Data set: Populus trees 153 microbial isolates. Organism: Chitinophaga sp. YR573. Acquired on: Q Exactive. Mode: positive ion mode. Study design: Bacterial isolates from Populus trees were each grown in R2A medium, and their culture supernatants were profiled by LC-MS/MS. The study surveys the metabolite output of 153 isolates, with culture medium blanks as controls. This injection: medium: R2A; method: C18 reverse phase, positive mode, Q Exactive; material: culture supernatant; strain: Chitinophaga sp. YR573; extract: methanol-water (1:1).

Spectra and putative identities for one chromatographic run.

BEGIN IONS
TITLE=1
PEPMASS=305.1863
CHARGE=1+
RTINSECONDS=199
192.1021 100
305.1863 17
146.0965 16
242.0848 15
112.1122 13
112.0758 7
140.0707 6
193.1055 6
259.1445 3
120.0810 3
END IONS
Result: C17H25N2O3+; most likely C17H24N2O3 as [M+H]+. No structure assigned. Estimated probability 0.75.
Fragment ions: m/z 112.0758 C6H10NO+; m/z 112.1122 C7H14N+; m/z 140.0707 C7H10NO2+; m/z 146.0965 C10H12N+; m/z 192.1021 C11H14NO2+; m/z 305.1863 C17H25N2O3+ precursor

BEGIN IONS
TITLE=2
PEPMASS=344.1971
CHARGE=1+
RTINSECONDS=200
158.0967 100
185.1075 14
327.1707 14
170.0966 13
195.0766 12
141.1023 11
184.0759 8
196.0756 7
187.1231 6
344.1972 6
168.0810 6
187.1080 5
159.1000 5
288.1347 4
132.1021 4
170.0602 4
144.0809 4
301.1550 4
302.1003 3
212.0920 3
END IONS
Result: C19H26N3O3+; most likely C19H25N3O3 as [M+H]+. No structure assigned. Estimated probability 0.99.
Ranked candidates for C19H25N3O3 [M+H]+: CCC(C)C(NC(=O)C1Cc2c([nH]c3ccccc23)C(C)N1)C(=O)O (in silico) (0.11); CC(C)CC(NC(=O)C1Cc2c([nH]c3ccccc23)C(C)N1)C(=O)O (in silico) (0.03); none of these (0.86)
Fragment ions: m/z 132.1021 C6H14NO2+; m/z 141.1023 C7H13N2O+; m/z 158.0967 C11H12N+; m/z 168.0810 C12H10N+; m/z 170.0966 C12H12N+; m/z 184.0759 C12H10NO+; m/z 185.1075 C12H13N2+; m/z 187.1080 C8H15N2O3+; m/z 187.1231 C12H15N2+; m/z 195.0766 C9H11N2O3+; m/z 196.0756 C13H10NO+; m/z 288.1347 C15H18N3O3+; m/z 327.1707 C19H23N2O3+; m/z 344.1972 C19H26N3O3+ precursor

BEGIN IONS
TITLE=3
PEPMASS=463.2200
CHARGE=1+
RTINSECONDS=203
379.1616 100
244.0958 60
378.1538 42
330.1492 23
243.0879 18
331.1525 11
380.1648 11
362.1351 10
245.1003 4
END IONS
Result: Unassigned.

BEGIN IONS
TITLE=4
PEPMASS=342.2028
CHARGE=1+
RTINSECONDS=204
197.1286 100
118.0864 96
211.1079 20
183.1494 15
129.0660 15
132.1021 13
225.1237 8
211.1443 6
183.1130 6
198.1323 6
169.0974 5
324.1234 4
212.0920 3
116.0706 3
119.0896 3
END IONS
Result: C16H28N3O5+; most likely C16H27N3O5 as [M+H]+. No structure assigned. Estimated probability 0.82.
Fragment ions: m/z 118.0864 C5H12NO2+; m/z 129.0660 C5H9N2O2+; m/z 132.1021 C6H14NO2+; m/z 169.0974 C8H13N2O2+; m/z 183.1130 C9H15N2O2+; m/z 183.1494 C10H19N2O+; m/z 197.1286 C10H17N2O2+; m/z 211.1079 C10H15N2O3+; m/z 211.1443 C11H19N2O2+; m/z 225.1237 C11H17N2O3+

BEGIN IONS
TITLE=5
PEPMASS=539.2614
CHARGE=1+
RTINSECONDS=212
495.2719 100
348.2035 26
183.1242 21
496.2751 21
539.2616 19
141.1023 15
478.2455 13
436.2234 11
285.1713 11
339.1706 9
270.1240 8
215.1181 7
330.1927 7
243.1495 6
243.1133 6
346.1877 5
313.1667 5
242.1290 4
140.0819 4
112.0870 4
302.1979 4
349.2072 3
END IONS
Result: C27H35N6O6+; most likely C27H34N6O6 as [M+H]+. No structure assigned. Estimated probability 0.95.
Fragment ions: m/z 141.1023 C7H13N2O+; m/z 183.1242 C8H15N4O+; m/z 215.1181 C13H15N2O+; m/z 242.1290 C14H16N3O+; m/z 243.1133 C14H15N2O2+; m/z 243.1495 C15H19N2O+; m/z 270.1240 C15H16N3O2+; m/z 285.1713 C16H21N4O+; m/z 313.1667 C17H21N4O2+; m/z 339.1706 C20H23N2O3+; m/z 346.1877 C17H24N5O3+; m/z 348.2035 C17H26N5O3+; m/z 436.2234 C25H30N3O4+; m/z 478.2455 C26H32N5O4+; m/z 495.2719 C26H35N6O4+; m/z 539.2616 C27H35N6O6+ precursor

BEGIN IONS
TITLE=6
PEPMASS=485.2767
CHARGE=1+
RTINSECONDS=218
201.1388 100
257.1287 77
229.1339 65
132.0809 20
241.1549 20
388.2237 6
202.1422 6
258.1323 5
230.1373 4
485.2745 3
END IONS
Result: C26H37N4O5+; most likely C26H36N4O5 as [M+H]+. No structure assigned. Estimated probability 0.95.
Fragment ions: m/z 132.0809 C9H10N+; m/z 201.1388 C13H17N2+; m/z 229.1339 C14H17N2O+; m/z 241.1549 C12H21N2O3+; m/z 257.1287 C15H17N2O2+; m/z 388.2237 C21H30N3O4+; m/z 485.2745 C26H37N4O5+ precursor

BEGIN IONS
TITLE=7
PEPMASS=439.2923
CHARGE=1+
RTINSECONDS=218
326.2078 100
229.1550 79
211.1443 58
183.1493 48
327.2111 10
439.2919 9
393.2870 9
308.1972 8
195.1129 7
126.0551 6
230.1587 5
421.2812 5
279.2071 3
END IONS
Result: C22H39N4O5+; most likely C22H38N4O5 as [M+H]+. No structure assigned. Estimated probability 0.99.
Ranked candidates for C22H38N4O5 [M+H]+: CC(C)CC(N)C(=O)N1CCCC1C(=O)N1CCCC1C(=O)NC(CC(C)C)C(=O)O (0.09); CCC(C)C(N)C(=O)N1CCCC1C(=O)N1CCCC1C(=O)NC(CC(C)C)C(=O)O (in silico) (0.07); CCC(C)C(NC(=O)C1CCCN1C(=O)C1CCCN1C(=O)C(N)CC(C)C)C(=O)O (in silico) (0.04); CCC(C)C(N)C(=O)N1CCCC1C(=O)N1CCCC1C(=O)NC(C(=O)O)C(C)CC (in silico) (0.04); none of these (0.76)
Fragment ions: m/z 126.0551 C6H8NO2+; m/z 183.1493 C10H19N2O+; m/z 195.1129 C10H15N2O2+; m/z 211.1443 C11H19N2O2+; m/z 229.1550 C11H21N2O3+; m/z 308.1972 C16H26N3O3+; m/z 326.2078 C16H28N3O4+; m/z 393.2870 C21H37N4O3+; m/z 421.2812 C22H37N4O4+; m/z 439.2919 C22H39N4O5+ precursor

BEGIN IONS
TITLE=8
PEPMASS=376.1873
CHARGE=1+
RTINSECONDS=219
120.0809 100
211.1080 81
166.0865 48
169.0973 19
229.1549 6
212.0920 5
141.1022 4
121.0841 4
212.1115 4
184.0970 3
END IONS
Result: Composition C19H26N3O5+; not identified further. Estimated probability 1.00.
Fragment ions: m/z 120.0809 C8H10N+; m/z 141.1022 C7H13N2O+; m/z 166.0865 C9H12NO2+; m/z 169.0973 C8H13N2O2+; m/z 211.1080 C10H15N2O3+; m/z 212.0920 C10H14NO4+; m/z 229.1549 C11H21N2O3+

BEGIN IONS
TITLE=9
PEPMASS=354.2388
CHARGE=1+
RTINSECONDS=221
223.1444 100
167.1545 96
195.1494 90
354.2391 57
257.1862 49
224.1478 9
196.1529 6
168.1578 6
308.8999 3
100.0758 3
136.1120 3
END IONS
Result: C18H32N3O4+; most likely C18H31N3O4 as [M+H]+. No structure assigned. Estimated probability 0.92.
Fragment ions: m/z 167.1545 C10H19N2+; m/z 195.1494 C11H19N2O+; m/z 223.1444 C12H19N2O2+; m/z 257.1862 C13H25N2O3+; m/z 354.2391 C18H32N3O4+ precursor

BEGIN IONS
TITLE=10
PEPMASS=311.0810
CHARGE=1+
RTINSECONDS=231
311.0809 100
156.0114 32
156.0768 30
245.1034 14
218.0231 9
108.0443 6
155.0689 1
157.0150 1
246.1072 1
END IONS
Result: C12H14N4O4S, seen as [M+H]+. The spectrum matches Sulfadimethoxine, c1c(NS(=O)(=O)c2ccc(N)cc2)nc(OC)nc1OC (MSI level 2).
Fragment ions: m/z 108.0443 C6H6NO+; m/z 156.0114 C6H6NO2S+; m/z 156.0768 C6H10N3O2+; m/z 218.0231 C6H8N3O4S+; m/z 245.1034 C12H13N4O2+; m/z 311.0809 C12H15N4O4S+ precursor

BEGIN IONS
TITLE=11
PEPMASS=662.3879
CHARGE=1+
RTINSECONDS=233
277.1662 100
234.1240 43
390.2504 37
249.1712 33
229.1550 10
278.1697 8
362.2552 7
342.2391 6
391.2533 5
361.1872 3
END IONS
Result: No annotation.

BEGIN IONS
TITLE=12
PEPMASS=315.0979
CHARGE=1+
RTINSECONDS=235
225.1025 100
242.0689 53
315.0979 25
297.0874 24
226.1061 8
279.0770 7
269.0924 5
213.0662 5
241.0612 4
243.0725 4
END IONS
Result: C16H15N2O5+; most likely C16H14N2O5 as [M+H]+. No structure assigned. Estimated probability 0.96.
Fragment ions: m/z 213.0662 C12H9N2O2+; m/z 225.1025 C14H13N2O+; m/z 242.0689 C13H10N2O3+•; m/z 269.0924 C15H13N2O3+; m/z 279.0770 C16H11N2O3+; m/z 297.0874 C16H13N2O4+; m/z 315.0979 C16H15N2O5+ precursor

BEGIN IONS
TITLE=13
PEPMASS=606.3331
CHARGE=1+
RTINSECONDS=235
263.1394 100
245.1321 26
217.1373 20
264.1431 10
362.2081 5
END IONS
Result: No confident match or formula.

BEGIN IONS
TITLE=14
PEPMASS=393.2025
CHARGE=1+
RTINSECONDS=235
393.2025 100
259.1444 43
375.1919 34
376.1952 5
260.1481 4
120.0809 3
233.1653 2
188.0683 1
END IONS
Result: C20H29N2O6+; most likely C20H28N2O6 as [M+H]+. No structure assigned. Likely class: Diazanaphthalenes. Estimated probability 0.96.
Ranked candidates for C20H28N2O6 [M+H]+: Hunanamycin A, Cc1cc2c3c(c1C)C(C)(C)CCn3c(=O)c(=O)n2CC(O)C(O)C(O)CO (0.49); Cc1cc2nc(OCC(O)C(O)C(O)CO)c(=O)n3c2c(c1C)C(C)(C)CC3 (0.17); none of these (0.34)
Fragment ions: m/z 120.0809 C8H10N+; m/z 233.1653 C14H21N2O+; m/z 259.1444 C15H19N2O2+; m/z 375.1919 C20H27N2O5+; m/z 393.2025 C20H29N2O6+ precursor

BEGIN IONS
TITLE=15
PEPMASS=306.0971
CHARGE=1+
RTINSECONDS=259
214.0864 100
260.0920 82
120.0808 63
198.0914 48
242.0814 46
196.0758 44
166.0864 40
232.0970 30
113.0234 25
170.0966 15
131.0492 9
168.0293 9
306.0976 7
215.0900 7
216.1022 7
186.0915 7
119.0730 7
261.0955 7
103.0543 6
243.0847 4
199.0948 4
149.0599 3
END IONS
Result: Composition C15H16NO6+; not identified further. Estimated probability 1.00.
Fragment ions: m/z 103.0543 C8H7+; m/z 113.0234 C5H5O3+; m/z 120.0808 C8H10N+; m/z 131.0492 C9H7O+; m/z 166.0864 C9H12NO2+; m/z 168.0293 C7H6NO4+; m/z 170.0966 C12H12N+; m/z 186.0915 C12H12NO+; m/z 196.0758 C13H10NO+; m/z 198.0914 C13H12NO+; m/z 214.0864 C13H12NO2+; m/z 216.1022 C13H14NO2+; m/z 232.0970 C13H14NO3+; m/z 242.0814 C14H12NO3+; m/z 260.0920 C14H14NO4+; m/z 306.0976 C15H16NO6+ precursor

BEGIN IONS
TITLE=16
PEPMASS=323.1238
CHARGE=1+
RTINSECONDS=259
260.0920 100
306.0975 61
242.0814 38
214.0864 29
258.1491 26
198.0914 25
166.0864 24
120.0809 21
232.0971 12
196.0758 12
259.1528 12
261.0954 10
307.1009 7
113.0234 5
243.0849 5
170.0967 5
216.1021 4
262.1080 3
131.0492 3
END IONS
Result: C15H19N2O6+; most likely C15H15NO6 as [M+NH4]+. No structure assigned. Likely class: Carboxylic acids and derivatives. Estimated probability 0.97.
Fragment ions: m/z 113.0234 C5H5O3+; m/z 120.0809 C8H10N+; m/z 166.0864 C9H12NO2+; m/z 170.0967 C12H12N+; m/z 196.0758 C13H10NO+; m/z 198.0914 C13H12NO+; m/z 214.0864 C13H12NO2+; m/z 232.0971 C13H14NO3+; m/z 242.0814 C14H12NO3+; m/z 260.0920 C14H14NO4+; m/z 306.0975 C15H16NO6+

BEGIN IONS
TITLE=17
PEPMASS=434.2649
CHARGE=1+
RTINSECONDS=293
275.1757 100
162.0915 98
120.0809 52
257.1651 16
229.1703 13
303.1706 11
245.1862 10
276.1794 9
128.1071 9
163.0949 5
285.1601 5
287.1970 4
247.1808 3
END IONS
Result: C23H36N3O5+; most likely C23H35N3O5 as [M+H]+. No structure assigned. Estimated probability 0.99.
Fragment ions: m/z 120.0809 C8H10N+; m/z 128.1071 C7H14NO+; m/z 162.0915 C10H12NO+; m/z 229.1703 C15H21N2+; m/z 245.1862 C12H25N2O3+; m/z 257.1651 C16H21N2O+; m/z 275.1757 C16H23N2O2+; m/z 285.1601 C17H21N2O2+; m/z 287.1970 C14H27N2O4+; m/z 303.1706 C17H23N2O3+

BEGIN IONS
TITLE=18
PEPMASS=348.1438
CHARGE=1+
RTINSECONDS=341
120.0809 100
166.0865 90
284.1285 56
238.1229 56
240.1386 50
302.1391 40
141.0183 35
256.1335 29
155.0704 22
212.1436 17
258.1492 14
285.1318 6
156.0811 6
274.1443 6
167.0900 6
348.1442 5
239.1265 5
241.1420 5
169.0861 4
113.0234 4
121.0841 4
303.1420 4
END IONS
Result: C18H22NO6+; most likely C18H21NO6 as [M+H]+. No structure assigned. Estimated probability 0.99.
Fragment ions: m/z 113.0234 C5H5O3+; m/z 120.0809 C8H10N+; m/z 141.0183 C6H5O4+; m/z 155.0704 C8H11O3+; m/z 156.0811 C11H10N+; m/z 166.0865 C9H12NO2+; m/z 169.0861 C9H13O3+; m/z 212.1436 C15H18N+; m/z 238.1229 C16H16NO+; m/z 240.1386 C16H18NO+; m/z 256.1335 C16H18NO2+; m/z 258.1492 C16H20NO2+; m/z 274.1443 C16H20NO3+; m/z 284.1285 C17H18NO3+; m/z 302.1391 C17H20NO4+; m/z 348.1442 C18H22NO6+ precursor

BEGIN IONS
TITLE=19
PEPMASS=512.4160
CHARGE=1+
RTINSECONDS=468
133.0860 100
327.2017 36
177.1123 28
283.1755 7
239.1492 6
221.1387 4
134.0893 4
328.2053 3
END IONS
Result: C26H58NO8+; most likely C26H54O8 as [M+NH4]+. No structure assigned. Estimated probability 0.96.
Ranked candidates for C26H54O8 [M+NH4]+: Dodecylheptaglycol, CCCCCCCCCCCCOCCOCCOCCOCCOCCOCCOCCO (0.38); CCCCCCCCCCC(C)OCCOCCOCCOCCOCCOCCOCCO (in silico) (0.04); CCCCCCCC(CCCC)OCCOCCOCCOCCOCCOCCOCCO (0.04); none of these (0.54)
Fragment ions: m/z 133.0860 C6H13O3+; m/z 177.1123 C8H17O4+; m/z 221.1387 C10H21O5+; m/z 239.1492 C10H23O6+; m/z 283.1755 C12H27O7+; m/z 327.2017 C14H31O8+

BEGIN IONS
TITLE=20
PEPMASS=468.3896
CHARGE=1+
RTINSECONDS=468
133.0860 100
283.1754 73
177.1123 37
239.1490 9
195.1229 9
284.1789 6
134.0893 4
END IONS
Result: C24H54NO7+; most likely C24H50O7 as [M+NH4]+. No structure assigned. Estimated probability 0.96.
Ranked candidates for C24H50O7 [M+NH4]+: Hexaethylene glycol monododecyl ether, CCCCCCCCCCCCOCCOCCOCCOCCOCCOCCO (0.30); CCCCCCCCCCC(C)OCCOCCOCCOCCOCCOCCO (in silico) (0.07); CC(C)CC(C)CC(CC(C)C)OCCOCCOCCOCCOCCOCCO (0.07); none of these (0.56)
Fragment ions: m/z 195.1229 C8H19O5+; m/z 239.1490 C10H23O6+; m/z 283.1754 C12H27O7+
